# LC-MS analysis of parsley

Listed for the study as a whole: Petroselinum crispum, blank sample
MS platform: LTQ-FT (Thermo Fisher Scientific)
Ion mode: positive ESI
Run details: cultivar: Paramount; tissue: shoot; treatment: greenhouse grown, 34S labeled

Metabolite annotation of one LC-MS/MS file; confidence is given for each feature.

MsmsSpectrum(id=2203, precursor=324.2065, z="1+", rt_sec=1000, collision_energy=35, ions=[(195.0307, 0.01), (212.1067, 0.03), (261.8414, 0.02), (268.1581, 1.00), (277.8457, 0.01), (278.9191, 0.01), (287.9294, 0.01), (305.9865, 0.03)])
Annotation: C20H26N3O+ fits the precursor and fragments; [M+H]+ of C20H25N3O. Structure not assigned.
Peak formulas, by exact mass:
- 268.1581 = C17H20N2O+•

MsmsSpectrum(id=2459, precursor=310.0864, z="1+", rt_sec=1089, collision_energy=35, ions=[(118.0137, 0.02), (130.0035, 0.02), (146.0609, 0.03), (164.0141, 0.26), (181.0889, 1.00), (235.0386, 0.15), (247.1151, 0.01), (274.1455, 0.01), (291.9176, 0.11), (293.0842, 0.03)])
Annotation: The ion is best explained as C18H13FNO3+.
Peak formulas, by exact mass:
- 181.0889 = C13H11N+•

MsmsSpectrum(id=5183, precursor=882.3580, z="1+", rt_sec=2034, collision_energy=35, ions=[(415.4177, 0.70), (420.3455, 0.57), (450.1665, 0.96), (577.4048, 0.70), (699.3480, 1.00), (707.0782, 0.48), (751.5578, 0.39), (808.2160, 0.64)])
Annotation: Likely formula C19H28O11 ([2M+NH4]+, ion C38H60NO22+). Another ion of the same compound would help confirm this.
Peak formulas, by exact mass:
- 415.4177 = C29H53N+•
- 420.3455 = C26H46NO3+
- 450.1665 = C26H26O7+•
- 699.3480 = C34H53NO14+•

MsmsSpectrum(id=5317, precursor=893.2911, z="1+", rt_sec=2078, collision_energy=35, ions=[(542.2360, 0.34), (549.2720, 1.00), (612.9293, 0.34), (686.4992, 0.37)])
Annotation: Likely formula C19H26O12 ([2M+H]+, ion C38H53O24+). Another ion of the same compound would help confirm this.
Peak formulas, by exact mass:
- 542.2360 = C26H38O12+•
- 549.2720 = C29H41O10+

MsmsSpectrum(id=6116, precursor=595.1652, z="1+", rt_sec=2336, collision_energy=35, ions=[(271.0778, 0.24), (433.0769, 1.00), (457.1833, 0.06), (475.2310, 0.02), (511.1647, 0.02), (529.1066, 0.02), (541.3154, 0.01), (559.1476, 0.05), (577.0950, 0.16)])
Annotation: Composition C27H31O15+; not identified further.
Peak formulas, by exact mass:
- 433.0769 = C20H17O11+

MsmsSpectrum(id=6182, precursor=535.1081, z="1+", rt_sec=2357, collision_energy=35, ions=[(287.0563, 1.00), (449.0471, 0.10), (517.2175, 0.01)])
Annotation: Composition C24H23O14+; not identified further.
Chance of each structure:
- O=C(O)CC(=O)OCC1OC(Oc2cc3c(O)cc(O)cc3[o+]c2-c2ccc(O)c(O)c2)C(O)C(O)C1O as [M]+, p=18%
- Luteolin 7-O-(6''-malonylglucoside), O=C(O)CC(=O)OCC1OC(Oc2cc(O)c3c(=O)cc(-c4ccc(O)c(O)c4)oc3c2)C(O)C(O)C1O as [M+H]+, p=7%
- O=C(O)CC(=O)OCC1OC(Oc2cc(O)c3c(=O)c(O)c(-c4ccc(O)cc4)oc3c2)C(O)C(O)C1O as [M+H]+, p=3%
- none of these, p=72%
Peak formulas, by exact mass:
- 287.0563 = C15H11O6+

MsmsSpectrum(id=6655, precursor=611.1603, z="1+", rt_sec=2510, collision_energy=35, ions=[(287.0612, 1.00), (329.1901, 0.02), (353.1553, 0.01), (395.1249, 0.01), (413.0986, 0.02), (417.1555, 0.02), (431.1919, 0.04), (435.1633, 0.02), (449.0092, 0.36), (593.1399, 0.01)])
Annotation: Composition C27H31O16+; not identified further.
Peak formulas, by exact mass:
- 287.0612 = C8H15O11+

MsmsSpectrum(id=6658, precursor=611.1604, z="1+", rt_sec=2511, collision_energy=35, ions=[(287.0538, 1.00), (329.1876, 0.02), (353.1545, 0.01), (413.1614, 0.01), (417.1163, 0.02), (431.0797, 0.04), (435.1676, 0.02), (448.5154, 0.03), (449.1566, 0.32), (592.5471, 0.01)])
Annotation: Composition C27H31O16+; not identified further.
Chance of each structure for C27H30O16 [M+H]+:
- Cyanidin-3,5-di-O-glucoside, [O-]c1cc(-c2[o+]c3cc(O)cc(OC4OC(CO)C(O)C(O)C4O)c3cc2OC2OC(CO)C(O)C(O)C2O)ccc1O, p=26%
- Cyanidin-3-O-sophoroside, [O-]c1cc(-c2[o+]c3cc(O)cc(O)c3cc2OC2OC(CO)C(O)C(O)C2OC2OC(CO)C(O)C(O)C2O)ccc1O, p=5%
- Luteolin-7,3'-di-O-glucoside, O=c1cc(-c2ccc(O)c(OC3OC(CO)C(O)C(O)C3O)c2)oc2cc(OC3OC(CO)C(O)C(O)C3O)cc(O)c12, p=4%
- none of these, p=65%
Peak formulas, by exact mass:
- 287.0538 = C15H11O6+

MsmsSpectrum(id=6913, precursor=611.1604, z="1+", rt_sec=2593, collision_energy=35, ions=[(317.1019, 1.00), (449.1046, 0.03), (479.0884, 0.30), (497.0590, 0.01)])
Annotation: Composition C27H31O16+; not identified further.
Peak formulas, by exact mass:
- 317.1019 = C17H17O6+

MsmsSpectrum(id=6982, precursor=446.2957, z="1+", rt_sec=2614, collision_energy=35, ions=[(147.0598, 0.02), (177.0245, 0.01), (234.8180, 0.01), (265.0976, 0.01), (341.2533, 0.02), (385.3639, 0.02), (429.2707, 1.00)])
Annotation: C26H38F2N3O+ fits the precursor and fragments; [M+H]+ of C26H37F2N3O. Structure not assigned.
Peak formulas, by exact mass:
- 429.2707 = C26H35F2N2O+ (loss of NH3)

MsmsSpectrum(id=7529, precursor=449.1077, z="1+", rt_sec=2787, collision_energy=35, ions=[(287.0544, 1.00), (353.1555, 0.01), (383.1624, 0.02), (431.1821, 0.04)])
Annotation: Composition C21H21O11+; not identified further.
Peak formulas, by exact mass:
- 287.0544 = C15H11O6+

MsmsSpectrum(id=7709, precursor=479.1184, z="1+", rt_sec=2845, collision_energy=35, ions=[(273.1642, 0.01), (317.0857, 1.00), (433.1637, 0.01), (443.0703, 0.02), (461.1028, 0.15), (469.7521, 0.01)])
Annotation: Composition C22H23O12+; not identified further.
Peak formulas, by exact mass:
- 317.0857 = C13H17O9+

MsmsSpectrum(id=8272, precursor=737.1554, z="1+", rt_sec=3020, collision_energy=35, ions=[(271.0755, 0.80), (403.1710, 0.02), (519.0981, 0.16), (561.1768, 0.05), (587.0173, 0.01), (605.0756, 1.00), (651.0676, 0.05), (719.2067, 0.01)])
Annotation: Ion C32H33O20+; neutral C32H32O20, RDBE 17; structure open.
Peak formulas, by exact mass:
- 271.0755 = C19H11O2+
- 519.0981 = C20H23O16+
- 605.0756 = C26H21O17+

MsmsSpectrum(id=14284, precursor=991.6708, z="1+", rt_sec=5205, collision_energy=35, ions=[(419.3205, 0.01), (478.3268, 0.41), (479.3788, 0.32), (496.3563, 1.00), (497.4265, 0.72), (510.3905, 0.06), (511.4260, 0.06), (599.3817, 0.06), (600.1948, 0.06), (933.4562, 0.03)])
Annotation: Composition C48H101N2O14P2+; not identified further. Class: Glycerophospholipids. Another ion of the same compound would help confirm this.
Peak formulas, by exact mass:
- 510.3905 = C26H57NO6P+
- 599.3817 = C29H61O8P2+

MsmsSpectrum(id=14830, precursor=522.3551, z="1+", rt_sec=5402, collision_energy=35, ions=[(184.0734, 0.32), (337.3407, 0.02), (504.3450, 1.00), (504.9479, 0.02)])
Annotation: Composition C26H53NO7P+; not identified further. Class: Glycerophospholipids.
Peak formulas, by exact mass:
- 184.0734 = C5H15NO4P+
- 504.3450 = C26H51NO6P+ (loss of H2O)
